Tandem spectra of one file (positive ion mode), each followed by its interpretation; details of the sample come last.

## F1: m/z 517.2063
picco 149.0233 int. 100 [C8H5O3+]
picco 207.0651 int. 27 [C11H11O4+]
picco 293.1382 int. 21 [C16H21O5+]
picco 253.1069 int. 19 [C13H17O5+]
picco 189.0545 int. 14 [C11H9O3+]
picco 383.1124 int. 10 [C21H19O7+ (loss of C6H14O3)]
picco 217.0859 int. 9 [C13H13O3+]
picco 235.0961 int. 8 [C13H15O4+]
picco 401.1230 int. 7 [C21H21O8+ (loss of C6H12O2)]
picco 69.0696 int. 4 [C5H9+]
picco 441.1547 int. 4 [C24H25O8+ (loss of C3H8O2)]
Annotation: Ion formula C27H33O10+; adduct and structure open. (p = 0.92). Retention time: 16.7 min.

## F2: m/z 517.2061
picco 149.0233 int. 100 [C8H5O3+]
picco 207.0651 int. 32 [C11H11O4+]
picco 253.1070 int. 22 [C13H17O5+]
picco 293.1384 int. 21 [C16H21O5+]
picco 189.0546 int. 14 [C11H9O3+]
picco 383.1122 int. 7 [C21H19O7+ (loss of C6H14O3)]
picco 235.0961 int. 7 [C13H15O4+]
picco 217.0859 int. 7 [C13H13O3+]
picco 401.1216 int. 6 [C21H21O8+ (loss of C6H12O2)]
picco 441.1546 int. 4 [C24H25O8+ (loss of C3H8O2)]
Annotation: Ion formula C27H33O10+; adduct and structure open. (p = 0.92). Retention time: 16.7 min.

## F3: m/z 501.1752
picco 149.0231 int. 100 [C8H5O3+]
picco 341.0651 int. 36 [C18H13O7+ (loss of C8H16O3)]
picco 189.0544 int. 28 [C11H9O3+]
picco 193.0492 int. 15 [C10H9O4+]
picco 385.0913 int. 8 [C20H17O8+ (loss of C6H12O2)]
picco 233.0806 int. 7 [C13H13O4+]
picco 207.0650 int. 4 [C11H11O4+]
Annotation: Ion formula C26H29O10+; adduct and structure open. (p = 0.95). Retention time: 16.9 min.

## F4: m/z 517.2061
picco 149.0232 int. 100 [C8H5O3+]
picco 235.0964 int. 15 [C13H15O4+]
picco 217.0857 int. 12 [C13H13O3+]
picco 189.0545 int. 11 [C11H9O3+]
picco 383.1127 int. 11 [C21H19O7+ (loss of C6H14O3)]
picco 401.1228 int. 9 [C21H21O8+ (loss of C6H12O2)]
picco 207.0648 int. 9 [C11H11O4+]
picco 69.0697 int. 7 [C5H9+]
picco 59.0489 int. 6 [C3H7O+]
picco 441.1544 int. 5 [C24H25O8+ (loss of C3H8O2)]
Annotation: Ion formula probably C27H33O10+. (p = 0.81). Retention time: 16.9 min.

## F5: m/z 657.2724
picco 281.0992 int. 100 [C12H18NaO6+]
picco 295.1149 int. 75 [C13H20NaO6+]
picco 381.1518 int. 59 [C17H26NaO8+]
picco 195.0626 int. 46 [C8H12NaO4+]
picco 367.1358 int. 45 [C16H24NaO8+]
picco 299.1099 int. 42 [C12H20NaO7+]
picco 385.1464 int. 41 [C16H26NaO9+]
picco 209.0783 int. 31 [C9H14NaO4+]
picco 213.0734 int. 26 [C8H14NaO5+]
picco 467.1883 int. 23 [C21H32NaO10+ (loss of C8H14O5)]
picco 471.1840 int. 13
picco 553.2226 int. 9 [C25H38NaO12+ (loss of C4H8O3)]
picco 453.1747 int. 6 [C22H29O10+]
Annotation: Ion C29H46NaO15+, likely [M+Na]+ of C29H46O15; structure open. Likely class: Carboxylic acids and derivatives. (p = 0.99). Retention time: 16.9 min.
Candidates for C29H46O15 [M+Na]+, with the chance of each: 0.18 COC(=O)CC(C)OC(=O)CC(C)OC(=O)CC(C)OC(=O)CC(C)OC(=O)CC(C)OC(=O)CC(C)OC(=O)CC(C)O (in silico); 0.82 none of these

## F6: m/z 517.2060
picco 149.0232 int. 100 [C8H5O3+]
picco 235.0958 int. 18 [C13H15O4+]
picco 383.1117 int. 13 [C21H19O7+ (loss of C6H14O3)]
picco 401.1223 int. 11 [C21H21O8+ (loss of C6H12O2)]
picco 217.0856 int. 11 [C13H13O3+]
picco 189.0548 int. 10 [C11H9O3+]
picco 69.0696 int. 7 [C5H9+]
picco 59.0489 int. 7 [C3H7O+]
picco 207.0654 int. 6 [C11H11O4+]
picco 441.1547 int. 4 [C24H25O8+ (loss of C3H8O2)]
Annotation: Ion formula probably C27H33O10+. (p = 0.81). Retention time: 16.9 min.

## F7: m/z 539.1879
picco 539.1882 int. 100 [precursor]
picco 423.1046 int. 33 [C21H20NaO8+ (loss of C6H12O2)]
picco 257.0784 int. 7 [C13H14NaO4+]
picco 424.1077 int. 6
picco 171.0053 int. 6
picco 139.0730 int. 4 [C6H12NaO2+]
picco 373.1643 int. 4 [C21H25O6+ (loss of C6H7NaO4)]
picco 149.0235 int. 4 [C8H5O3+]
picco 235.0958 int. 3 [C13H15O4+]
picco 305.0978 int. 3
picco 281.0981 int. 3 [C12H18NaO6+]
picco 441.1151 int. 2 [C21H22NaO9+ (loss of C6H10O)]
picco 104.1063 int. 2
picco 351.1773 int. 2
Annotation: Ion C27H32NaO10+, likely [M+Na]+ of C27H32O10; structure open. Likely class: Benzene and substituted derivatives. (p = 0.97). Retention time: 16.9 min.

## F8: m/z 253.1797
picco 197.1171 int. 100 [C11H17O3+ (loss of C4H8)]
picco 141.0545 int. 63 [C7H9O3+ (loss of C8H16)]
picco 179.1065 int. 23 [C11H15O2+ (loss of C4H10O)]
picco 123.0439 int. 6 [C7H7O2+ (loss of C8H18O)]
picco 97.0281 int. 5 [C5H5O2+ (loss of C10H20O)]
Annotation: Ion C15H25O3+, likely [M+H]+ of C15H24O3; structure open. (p = 0.94). Retention time: 16.9 min.
Candidates for C15H24O3 [M+H]+, with the chance of each: 0.09 5,7-ditert-butyl-8-oxabicyclo[3.2.1]octane-3,6-dione, CC(C)(C)C1C(=O)C2(C(C)(C)C)CC(=O)CC1O2; 0.04 CC(C)(C)CC(=O)C=CC=CC(=O)OC(C)(C)C (in silico); 0.87 none of these

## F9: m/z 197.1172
picco 141.0546 int. 100 [C7H9O3+ (loss of C4H8)]
picco 179.1067 int. 77 [C11H15O2+ (loss of H2O)]
picco 197.1173 int. 50 [precursor]
picco 97.0282 int. 29 [C5H5O2+ (loss of C6H12O)]
picco 123.0440 int. 26 [C7H7O2+ (loss of C4H10O)]
picco 151.1118 int. 18 [C10H15O+ (loss of CH2O2)]
picco 99.0439 int. 14 [C5H7O2+ (loss of C6H10O)]
picco 95.0490 int. 9 [C6H7O+ (loss of C5H10O2)]
picco 137.0961 int. 8 [C9H13O+ (loss of C2H4O2)]
picco 57.0697 int. 7 [C4H9+ (loss of C7H8O3)]
picco 113.0595 int. 5 [C6H9O2+ (loss of C5H8O)]
picco 81.0333 int. 5 [C5H5O+ (loss of C6H12O2)]
Annotation: Ion formula C11H17O3+; adduct and structure open. (p = 1.00). Retention time: 17.0 min.

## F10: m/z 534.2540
picco 69.0333 int. 100 [C4H5O+]
picco 155.0702 int. 35 [C8H11O3+]
picco 87.0437 int. 8 [C4H7O2+]
picco 149.0233 int. 7 [C8H5O3+]
picco 117.0543 int. 5 [C5H9O3+]
Annotation: Ion C24H40NO12+, likely [M+NH4]+ of C24H36O12; structure open. Likely class: Carboxylic acids and derivatives. (p = 0.85). Retention time: 17.0 min.
Candidates for C24H36O12 [M+NH4]+, with the chance of each: 0.41 CC1CC(=O)OC(C)CC(=O)OC(C)CC(=O)OC(C)CC(=O)OC(C)CC(=O)OC(C)CC(=O)O1; 0.59 none of these

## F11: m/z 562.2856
picco 104.1067 int. 100
picco 132.1016 int. 29
picco 178.1070 int. 9 [C7H16NO4+]
picco 69.0333 int. 8 [C4H5O+]
Annotation: Precursor ion composition C26H44NO12+; no structure assigned. Retention time: 17.0 min.

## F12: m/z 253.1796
picco 197.1172 int. 100 [C11H17O3+ (loss of C4H8)]
picco 141.0546 int. 56 [C7H9O3+ (loss of C8H16)]
picco 179.1067 int. 22 [C11H15O2+ (loss of C4H10O)]
picco 123.0440 int. 6 [C7H7O2+ (loss of C8H18O)]
picco 97.0282 int. 5 [C5H5O2+ (loss of C10H20O)]
Annotation: Ion C15H25O3+, likely [M+H]+ of C15H24O3; structure open. (p = 0.95). Retention time: 17.1 min.
Candidates for C15H24O3 [M+H]+, with the chance of each: 0.09 5,7-ditert-butyl-8-oxabicyclo[3.2.1]octane-3,6-dione, CC(C)(C)C1C(=O)C2(C(C)(C)C)CC(=O)CC1O2; 0.04 CC(C)(C)CC(=O)C=CC=CC(=O)OC(C)(C)C (in silico); 0.87 none of these

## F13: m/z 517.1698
picco 149.0232 int. 100 [C8H5O3+]
picco 69.0332 int. 69 [C4H5O+]
picco 117.0543 int. 46 [C5H9O3+]
picco 163.0388 int. 45 [C9H7O3+]
picco 235.0961 int. 26 [C13H15O4+]
picco 415.1376 int. 19 [C22H23O8+ (loss of C4H6O3)]
picco 217.0858 int. 18 [C13H13O3+]
picco 155.0704 int. 10 [C8H11O3+]
picco 69.0697 int. 9 [C5H9+]
picco 207.0651 int. 8 [C11H11O4+]
picco 59.0489 int. 7 [C3H7O+]
picco 87.0440 int. 6 [C4H7O2+]
picco 283.0824 int. 6
picco 193.0493 int. 6 [C10H9O4+]
picco 383.1136 int. 6
picco 427.1391 int. 6 [C23H23O8+ (loss of C3H6O3)]
picco 249.1109 int. 5 [C14H17O4+]
picco 401.1217 int. 5 [C21H21O8+ (loss of C5H8O3)]
Annotation: Ion formula C26H29O11+; adduct and structure open. (p = 0.94). Retention time: 17.1 min.

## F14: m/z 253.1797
picco 197.1172 int. 100 [C11H17O3+ (loss of C4H8)]
picco 141.0546 int. 59 [C7H9O3+ (loss of C8H16)]
picco 179.1066 int. 21 [C11H15O2+ (loss of C4H10O)]
picco 123.0439 int. 6 [C7H7O2+ (loss of C8H18O)]
picco 97.0282 int. 5 [C5H5O2+ (loss of C10H20O)]
Annotation: Ion C15H25O3+, likely [M+H]+ of C15H24O3; structure open. (p = 0.94). Retention time: 17.1 min.
Candidates for C15H24O3 [M+H]+, with the chance of each: 0.09 5,7-ditert-butyl-8-oxabicyclo[3.2.1]octane-3,6-dione, CC(C)(C)C1C(=O)C2(C(C)(C)C)CC(=O)CC1O2; 0.04 CC(C)(C)CC(=O)C=CC=CC(=O)OC(C)(C)C (in silico); 0.87 none of these

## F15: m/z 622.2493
picco 149.0233 int. 100 [C8H5O3+]
picco 193.0494 int. 72 [C10H9O4+]
picco 117.0544 int. 56 [C5H9O3+]
picco 217.0858 int. 52 [C13H13O3+]
picco 163.0389 int. 40 [C9H7O3+]
picco 341.0659 int. 36 [C18H13O7+]
picco 323.1489 int. 25 [C17H23O6+]
picco 385.0925 int. 23 [C20H17O8+]
picco 255.0864 int. 22 [C12H15O6+]
picco 415.1380 int. 21 [C22H23O8+]
picco 283.0810 int. 20 [C13H15O7+]
picco 351.1433 int. 16 [C18H23O7+]
picco 207.0648 int. 15 [C11H11O4+]
picco 261.1118 int. 15 [C15H17O4+]
picco 199.0749 int. 12 [C13H11O2+]
picco 471.1644 int. 11 [C25H27O9+ (loss of C5H13NO4)]
picco 59.0489 int. 8 [C3H7O+]
picco 543.1829 int. 8
picco 69.0699 int. 7 [C5H9+]
picco 441.1524 int. 5 [C24H25O8+ (loss of C6H15NO5)]
picco 359.0750 int. 5 [C18H15O8+]
picco 309.0971 int. 5 [C15H17O7+]
Annotation: Ion C30H40NO13+, likely [M+NH4]+ of C30H36O13; structure open. Likely class: Carboxylic acids and derivatives. (p = 0.97). Retention time: 17.1 min.

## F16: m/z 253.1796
picco 197.1172 int. 100 [C11H17O3+ (loss of C4H8)]
picco 141.0546 int. 64 [C7H9O3+ (loss of C8H16)]
picco 179.1065 int. 22 [C11H15O2+ (loss of C4H10O)]
picco 208.0971 int. 12
picco 225.1271 int. 8
picco 211.1478 int. 6
picco 97.0282 int. 5 [C5H5O2+ (loss of C10H20O)]
picco 235.1511 int. 5
picco 211.1112 int. 5
picco 123.0439 int. 5 [C7H7O2+ (loss of C8H18O)]
picco 175.0504 int. 4
picco 193.1000 int. 4
picco 57.0698 int. 4 [C4H9+ (loss of C11H16O3)]
Annotation: Ion C15H25O3+, likely [M+H]+ of C15H24O3; structure open. (p = 0.94). Retention time: 17.3 min.

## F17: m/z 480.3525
picco 115.0750 int. 100 [C6H11O2+]
picco 57.0332 int. 79 [C3H5O+]
picco 157.1220 int. 62 [C9H17O2+]
picco 99.0801 int. 30 [C6H11O+]
picco 81.0696 int. 22 [C6H9+]
picco 97.0643 int. 21 [C6H9O+]
picco 59.0487 int. 17 [C3H7O+]
picco 75.0434 int. 7 [C3H7O2+]
picco 149.0222 int. 7 [C8H5O3+]
picco 117.0899 int. 7 [C6H13O2+]
picco 101.0950 int. 5 [C6H13O+]
Annotation: Ion C24H50NO8+, likely [M+NH4]+ of C24H46O8; structure open. (p = 0.97). Retention time: 17.3 min.

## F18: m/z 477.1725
picco 333.0942 int. 100 [C15H18NaO7+ (loss of C7H12O3)]
picco 477.1730 int. 74 [precursor]
picco 86.0962 int. 6
picco 73.0647 int. 6 [C4H9O+]
picco 167.0680 int. 5 [C7H12NaO3+]
Annotation: Ion formula C22H30NaO10+; adduct and structure open. (p = 0.97). Retention time: 17.4 min.

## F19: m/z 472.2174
picco 73.0645 int. 100 [C4H9O+]
picco 221.0805 int. 57 [C12H13O4+]
picco 163.0388 int. 51 [C9H7O3+]
picco 351.1436 int. 47 [C18H23O7+ (loss of C4H11NO3)]
picco 145.0857 int. 45 [C7H13O3+]
picco 149.0231 int. 39 [C8H5O3+]
picco 207.0654 int. 20 [C11H11O4+]
picco 87.0437 int. 19 [C4H7O2+]
picco 189.0551 int. 9 [C11H9O3+]
picco 311.1126 int. 9 [C15H19O7+ (loss of C7H15NO3)]
picco 150.0258 int. 6
picco 217.0841 int. 4
Annotation: Ion C22H34NO10+, likely [M+NH4]+ of C22H30O10; structure open. (p = 0.99). Retention time: 17.4 min.

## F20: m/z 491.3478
picco 199.1440 int. 100 [C10H19N2O2+]
picco 231.1702 int. 72 [C11H23N2O3+]
picco 304.2270 int. 52 [C19H30NO2+ (loss of C9H17NO3)]
picco 403.2589 int. 47 [C23H35N2O4+ (loss of C5H12O)]
picco 347.1964 int. 46 [C19H27N2O4+ (loss of C9H20O)]
picco 248.1644 int. 43 [C15H22NO2+]
picco 182.1176 int. 43 [C10H16NO2+]
picco 100.1119 int. 38 [C6H14N+]
picco 200.1284 int. 29 [C10H18NO3+]
picco 219.1751 int. 15
picco 221.0438 int. 13 [C11H9O5+]
picco 321.2525 int. 12 [C19H33N2O2+ (loss of C9H14O3)]
picco 163.1114 int. 9 [C11H15O+]
picco 115.0390 int. 7 [C5H7O3+]
picco 214.1439 int. 6 [C11H20NO3+]
picco 149.0231 int. 6 [C8H5O3+]
picco 69.0699 int. 6 [C5H9+]
picco 100.0390 int. 5 [C4H6NO2+]
picco 435.2865 int. 5
picco 459.3199 int. 5 [C27H43N2O4+ (loss of CH4O)]
picco 149.0598 int. 4 [C9H9O2+]
picco 360.2883 int. 4 [C23H38NO2+ (loss of C5H9NO3)]
Annotation: Ion C28H47N2O5+, likely [M+H]+ of C28H46N2O5; structure open. (p = 0.99). Retention time: 17.5 min.
Candidates for C28H46N2O5 [M+H]+, with the chance of each: 0.13 COC(=O)CCC(=O)NCCCCCCNC(=O)CCc1cc(C(C)(C)C)c(O)c(C(C)(C)C)c1 (in silico); 0.87 none of these

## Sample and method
Source given for the study: environmental samples
Instrument: Q Exactive
Study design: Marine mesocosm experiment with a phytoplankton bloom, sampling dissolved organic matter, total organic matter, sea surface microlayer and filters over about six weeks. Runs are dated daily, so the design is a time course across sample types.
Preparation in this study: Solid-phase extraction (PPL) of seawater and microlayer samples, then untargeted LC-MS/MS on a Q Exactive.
Material: dissolved organic matter
Setting: seaspray mesocosm
Extract: solid-phase extraction (PPL)
Title: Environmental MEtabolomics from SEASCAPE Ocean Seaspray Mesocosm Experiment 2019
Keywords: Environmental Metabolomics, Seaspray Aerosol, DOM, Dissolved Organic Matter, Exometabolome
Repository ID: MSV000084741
